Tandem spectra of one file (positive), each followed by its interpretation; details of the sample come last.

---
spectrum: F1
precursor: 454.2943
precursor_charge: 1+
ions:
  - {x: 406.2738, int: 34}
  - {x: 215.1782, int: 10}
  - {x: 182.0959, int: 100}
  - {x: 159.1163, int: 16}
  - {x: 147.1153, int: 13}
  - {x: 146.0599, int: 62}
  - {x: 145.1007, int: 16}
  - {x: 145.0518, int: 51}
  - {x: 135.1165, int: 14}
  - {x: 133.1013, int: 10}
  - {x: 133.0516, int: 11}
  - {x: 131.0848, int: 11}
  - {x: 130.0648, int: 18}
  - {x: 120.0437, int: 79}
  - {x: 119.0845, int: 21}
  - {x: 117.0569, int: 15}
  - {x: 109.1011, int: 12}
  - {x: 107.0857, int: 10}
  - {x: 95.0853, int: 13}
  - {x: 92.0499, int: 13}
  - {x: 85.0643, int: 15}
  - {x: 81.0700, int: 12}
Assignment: The ion is C28H40NO4+. Estimated probability 0.98. RT = 13.6 min.
Assigned peaks: 81.0700 = C6H9+ | 85.0643 = C5H9O+ | 92.0499 = C6H6N+ | 95.0853 = C7H11+ | 107.0857 = C8H11+ | 109.1011 = C8H13+ | 117.0569 = C8H7N+• | 119.0845 = C9H11+ | 120.0437 = C7H6NO+ | 130.0648 = C9H8N+ | 131.0848 = C10H11+ | 133.0516 = C8H7NO+• | 133.1013 = C10H13+ | 135.1165 = C10H15+ | 145.0518 = C9H7NO+• | 145.1007 = C11H13+ | 146.0599 = C9H8NO+ | 159.1163 = C12H15+ | 182.0959 = C13H12N+ | 215.1782 = C16H23+ | 406.2738 = C27H36NO2+ loss of CH4O2
Chance of each structure for C28H39NO4 [M+H]+: CC(C)(O)C1CC(O)C2(CO)C(CCC3(C)C2CCC2Cc4c([nH]c5ccccc45)C23C)O1: 0.11 | not listed: 0.89

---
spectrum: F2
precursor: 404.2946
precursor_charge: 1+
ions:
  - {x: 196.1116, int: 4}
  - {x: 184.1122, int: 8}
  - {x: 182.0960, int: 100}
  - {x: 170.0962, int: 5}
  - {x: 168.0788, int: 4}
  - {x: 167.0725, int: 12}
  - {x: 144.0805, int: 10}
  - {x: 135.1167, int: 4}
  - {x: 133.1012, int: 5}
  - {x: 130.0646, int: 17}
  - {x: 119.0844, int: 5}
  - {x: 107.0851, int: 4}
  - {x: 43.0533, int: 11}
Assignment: Ion C28H38NO+, likely [M+H]+ of C28H37NO; structure open. Estimated probability 0.92. RT = 13.6 min.
Assigned peaks: 43.0533 = C3H7+ | 107.0851 = C8H11+ | 119.0844 = C9H11+ | 130.0646 = C9H8N+ | 133.1012 = C10H13+ | 135.1167 = C10H15+ | 144.0805 = C10H10N+ | 167.0725 = C12H9N+• | 170.0962 = C12H12N+ | 182.0960 = C13H12N+ | 184.1122 = C13H14N+ | 196.1116 = C14H14N+
Chance of each structure for C28H37NO [M+H]+: CC(C)(O)C1CC=C2C(CCC3(C)C2CCC2Cc4c([nH]c5ccccc45)C23C)C1: 0.09 | CC(C)=CC1CC2(C)C(CCC3(C)C2CCC2Cc4c([nH]c5ccccc45)C23C)O1: 0.04 | not listed: 0.87

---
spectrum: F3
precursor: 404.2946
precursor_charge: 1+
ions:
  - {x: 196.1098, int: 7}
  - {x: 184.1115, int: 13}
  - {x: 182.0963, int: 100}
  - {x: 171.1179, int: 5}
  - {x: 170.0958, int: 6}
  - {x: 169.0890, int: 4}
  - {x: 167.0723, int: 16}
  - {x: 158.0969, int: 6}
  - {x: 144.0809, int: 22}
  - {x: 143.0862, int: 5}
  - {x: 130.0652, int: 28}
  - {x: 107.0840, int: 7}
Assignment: Ion C28H38NO+, likely [M+H]+ of C28H37NO; structure open. Estimated probability 0.91. RT = 13.6 min.
Assigned peaks: 130.0652 = C9H8N+ | 144.0809 = C10H10N+ | 158.0969 = C11H12N+ | 167.0723 = C12H9N+• | 170.0958 = C12H12N+ | 182.0963 = C13H12N+ | 184.1115 = C13H14N+
Chance of each structure for C28H37NO [M+H]+: CC(C)(O)C1CC=C2C(CCC3(C)C2CCC2Cc4c([nH]c5ccccc45)C23C)C1: 0.09 | CC(C)=CC1CC2(C)C(CCC3(C)C2CCC2Cc4c([nH]c5ccccc45)C23C)O1: 0.04 | not listed: 0.87

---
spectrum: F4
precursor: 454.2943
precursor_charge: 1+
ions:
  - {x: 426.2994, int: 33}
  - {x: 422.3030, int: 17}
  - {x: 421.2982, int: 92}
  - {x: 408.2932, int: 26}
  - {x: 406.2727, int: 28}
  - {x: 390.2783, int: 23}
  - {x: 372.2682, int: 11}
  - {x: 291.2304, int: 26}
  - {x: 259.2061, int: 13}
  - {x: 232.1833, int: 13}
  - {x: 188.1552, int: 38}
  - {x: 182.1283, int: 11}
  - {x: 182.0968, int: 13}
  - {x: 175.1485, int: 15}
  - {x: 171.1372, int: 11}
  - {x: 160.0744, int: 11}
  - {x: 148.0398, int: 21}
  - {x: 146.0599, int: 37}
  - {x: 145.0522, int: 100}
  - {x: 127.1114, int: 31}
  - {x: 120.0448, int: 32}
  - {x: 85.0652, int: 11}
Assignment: The ion is C28H40NO4+. Estimated probability 0.99. RT = 13.6 min.
Assigned peaks: 85.0652 = C5H9O+ | 120.0448 = C7H6NO+ | 127.1114 = C8H15O+ | 145.0522 = C9H7NO+• | 146.0599 = C9H8NO+ | 148.0398 = C8H6NO2+ | 160.0744 = C10H10NO+ | 171.1372 = C10H19O2+ | 175.1485 = C13H19+ | 182.0968 = C13H12N+ | 188.1552 = C14H20+• | 291.2304 = C19H31O2+ | 372.2682 = C27H34N+ loss of CH6O4 | 390.2783 = C27H36NO+ loss of CH2O2 + H2O | 406.2727 = C27H36NO2+ loss of CH4O2 | 426.2994 = C27H40NO3+ loss of CO

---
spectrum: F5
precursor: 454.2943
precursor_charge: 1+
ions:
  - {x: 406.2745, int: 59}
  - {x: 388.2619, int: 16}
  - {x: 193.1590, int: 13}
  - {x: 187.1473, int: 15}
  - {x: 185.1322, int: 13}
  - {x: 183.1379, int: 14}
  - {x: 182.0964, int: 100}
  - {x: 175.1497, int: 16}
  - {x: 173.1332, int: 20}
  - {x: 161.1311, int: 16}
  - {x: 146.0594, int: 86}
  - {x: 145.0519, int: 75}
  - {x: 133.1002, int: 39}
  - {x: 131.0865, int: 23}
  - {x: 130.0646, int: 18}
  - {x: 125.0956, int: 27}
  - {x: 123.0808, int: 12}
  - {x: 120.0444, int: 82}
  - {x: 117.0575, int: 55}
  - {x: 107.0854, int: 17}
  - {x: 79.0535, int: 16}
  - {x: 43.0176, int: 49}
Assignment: The ion is C28H40NO4+. Estimated probability 0.98. RT = 13.6 min.
Assigned peaks: 43.0176 = C2H3O+ | 79.0535 = C6H7+ | 107.0854 = C8H11+ | 117.0575 = C8H7N+• | 120.0444 = C7H6NO+ | 123.0808 = C8H11O+ | 125.0956 = C8H13O+ | 130.0646 = C9H8N+ | 133.1002 = C10H13+ | 145.0519 = C9H7NO+• | 146.0594 = C9H8NO+ | 161.1311 = C12H17+ | 182.0964 = C13H12N+ | 183.1379 = C11H19O2+ | 185.1322 = C14H17+ | 187.1473 = C14H19+ | 193.1590 = C13H21O+ | 388.2619 = C27H34NO+ loss of CH6O3 | 406.2745 = C27H36NO2+ loss of CH4O2
Chance of each structure for C28H39NO4 [M+H]+: CC(C)(O)C1CC(O)C2(CO)C(CCC3(C)C2CCC2Cc4c([nH]c5ccccc45)C23C)O1: 0.11 | not listed: 0.89

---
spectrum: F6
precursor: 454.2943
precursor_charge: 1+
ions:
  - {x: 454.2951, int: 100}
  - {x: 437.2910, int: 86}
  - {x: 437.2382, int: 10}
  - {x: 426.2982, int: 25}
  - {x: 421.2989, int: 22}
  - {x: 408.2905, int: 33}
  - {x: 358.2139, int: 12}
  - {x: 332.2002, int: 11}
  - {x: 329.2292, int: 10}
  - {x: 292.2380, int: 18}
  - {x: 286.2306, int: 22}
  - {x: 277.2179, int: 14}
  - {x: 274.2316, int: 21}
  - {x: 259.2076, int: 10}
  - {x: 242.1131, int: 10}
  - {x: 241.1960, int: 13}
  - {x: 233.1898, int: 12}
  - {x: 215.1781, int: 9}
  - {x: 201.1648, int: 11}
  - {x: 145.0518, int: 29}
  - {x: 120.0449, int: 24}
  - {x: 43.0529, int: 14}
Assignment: The ion is C28H40NO4+. Estimated probability 0.93. RT = 13.6 min.
Assigned peaks: 120.0449 = C7H6NO+ | 145.0518 = C9H7NO+• | 215.1781 = C16H23+ | 233.1898 = C16H25O+ | 292.2380 = C19H32O2+• | 358.2139 = C22H30O4+• | 426.2982 = C27H40NO3+ loss of CO | 437.2910 = C28H39NO3+• | 454.2951 = C28H40NO4+ precursor
Chance of each structure for C28H39NO4 [M+H]+: CC(C)(C)C(C)(O)C1CC23CCC1(O)C1Oc4c(O)ccc5c4C12CCN(CC1CC1)C3C5: 0.15 | not listed: 0.85

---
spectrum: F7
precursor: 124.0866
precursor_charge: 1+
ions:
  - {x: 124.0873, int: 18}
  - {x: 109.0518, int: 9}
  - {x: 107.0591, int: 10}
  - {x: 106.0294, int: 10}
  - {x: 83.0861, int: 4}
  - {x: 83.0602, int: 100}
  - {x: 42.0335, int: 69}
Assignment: The ion is C6H10N3+. Estimated probability 1.00. RT = 13.7 min.
Assigned peaks: 42.0335 = C2H4N+ loss of C4H6N2 | 83.0602 = C4H7N2+ loss of C2H3N | 124.0873 = C6H10N3+ precursor

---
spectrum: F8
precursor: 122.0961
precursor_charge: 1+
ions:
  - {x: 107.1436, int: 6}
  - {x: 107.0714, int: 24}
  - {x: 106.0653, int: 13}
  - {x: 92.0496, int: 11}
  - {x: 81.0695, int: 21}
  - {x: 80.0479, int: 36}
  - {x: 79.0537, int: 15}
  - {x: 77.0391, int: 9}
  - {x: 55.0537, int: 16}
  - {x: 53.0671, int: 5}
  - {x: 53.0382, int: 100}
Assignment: The ion is C8H12N+. Estimated probability 1.00. RT = 13.8 min.
Assigned peaks: 53.0382 = C4H5+ loss of C4H7N | 55.0537 = C4H7+ loss of C4H5N | 77.0391 = C6H5+ loss of C2H7N | 79.0537 = C6H7+ loss of C2H5N | 81.0695 = C6H9+ loss of C2H3N | 92.0496 = C6H6N+ loss of C2H6 | 106.0653 = C7H8N+ loss of CH4

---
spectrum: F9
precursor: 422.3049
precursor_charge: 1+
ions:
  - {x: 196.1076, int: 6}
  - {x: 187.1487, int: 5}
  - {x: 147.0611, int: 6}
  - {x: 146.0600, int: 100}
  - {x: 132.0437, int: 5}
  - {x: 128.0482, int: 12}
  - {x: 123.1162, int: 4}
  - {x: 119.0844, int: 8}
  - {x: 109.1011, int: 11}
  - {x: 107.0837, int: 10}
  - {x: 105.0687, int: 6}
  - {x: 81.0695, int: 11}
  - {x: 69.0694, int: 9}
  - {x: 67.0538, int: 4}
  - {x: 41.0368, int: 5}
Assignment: The ion is C28H40NO2+. Estimated probability 0.97. RT = 13.8 min.
Assigned peaks: 67.0538 = C5H7+ | 69.0694 = C5H9+ | 81.0695 = C6H9+ | 105.0687 = C8H9+ | 109.1011 = C8H13+ | 119.0844 = C9H11+ | 123.1162 = C9H15+ | 128.0482 = C9H6N+ | 132.0437 = C8H6NO+ | 146.0600 = C9H8NO+

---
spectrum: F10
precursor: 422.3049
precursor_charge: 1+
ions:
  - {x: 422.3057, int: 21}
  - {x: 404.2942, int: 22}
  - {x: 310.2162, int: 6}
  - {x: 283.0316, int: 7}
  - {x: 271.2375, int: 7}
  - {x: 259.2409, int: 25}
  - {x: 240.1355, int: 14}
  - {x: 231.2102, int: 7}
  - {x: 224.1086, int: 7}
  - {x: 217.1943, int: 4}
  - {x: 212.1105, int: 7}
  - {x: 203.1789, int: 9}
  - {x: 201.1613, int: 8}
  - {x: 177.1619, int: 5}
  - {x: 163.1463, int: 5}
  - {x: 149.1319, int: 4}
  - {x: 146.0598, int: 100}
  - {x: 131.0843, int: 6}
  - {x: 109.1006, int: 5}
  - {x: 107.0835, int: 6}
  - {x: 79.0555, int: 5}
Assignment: The ion is C28H40NO2+. Estimated probability 1.00. RT = 13.8 min.
Assigned peaks: 109.1006 = C8H13+ | 131.0843 = C10H11+ | 146.0598 = C9H8NO+ | 149.1319 = C11H17+ | 203.1789 = C15H23+ | 217.1943 = C16H25+ | 231.2102 = C17H27+ | 259.2409 = C19H31+ | 310.2162 = C21H28NO+ | 404.2942 = C28H38NO+ loss of H2O | 422.3057 = C28H40NO2+ precursor

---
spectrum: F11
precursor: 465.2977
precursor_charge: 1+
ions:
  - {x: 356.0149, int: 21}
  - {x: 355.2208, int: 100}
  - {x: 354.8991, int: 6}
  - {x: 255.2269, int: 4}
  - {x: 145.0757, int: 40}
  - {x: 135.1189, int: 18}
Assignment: Not annotated. RT = 13.9 min

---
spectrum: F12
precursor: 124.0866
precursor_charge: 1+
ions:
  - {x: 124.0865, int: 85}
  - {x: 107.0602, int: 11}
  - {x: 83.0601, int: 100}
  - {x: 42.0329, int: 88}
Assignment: The ion is C6H10N3+. Estimated probability 1.00. RT = 13.9 min.
Assigned peaks: 42.0329 = C2H4N+ loss of C4H6N2 | 83.0601 = C4H7N2+ loss of C2H3N | 107.0602 = C6H7N2+ loss of NH3 | 124.0865 = C6H10N3+ precursor

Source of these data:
Species: Aspergillus section Flavi
Acquired on: Agilent Quadrupole Time-of-Flight LC/MS
Sample metadata: extract: isopropanol:ethyl acetate (1:3) with 1% formic acid; medium: Czapek yeast agar (CYA); material: agar culture plugs; time: 7 days
Dataset: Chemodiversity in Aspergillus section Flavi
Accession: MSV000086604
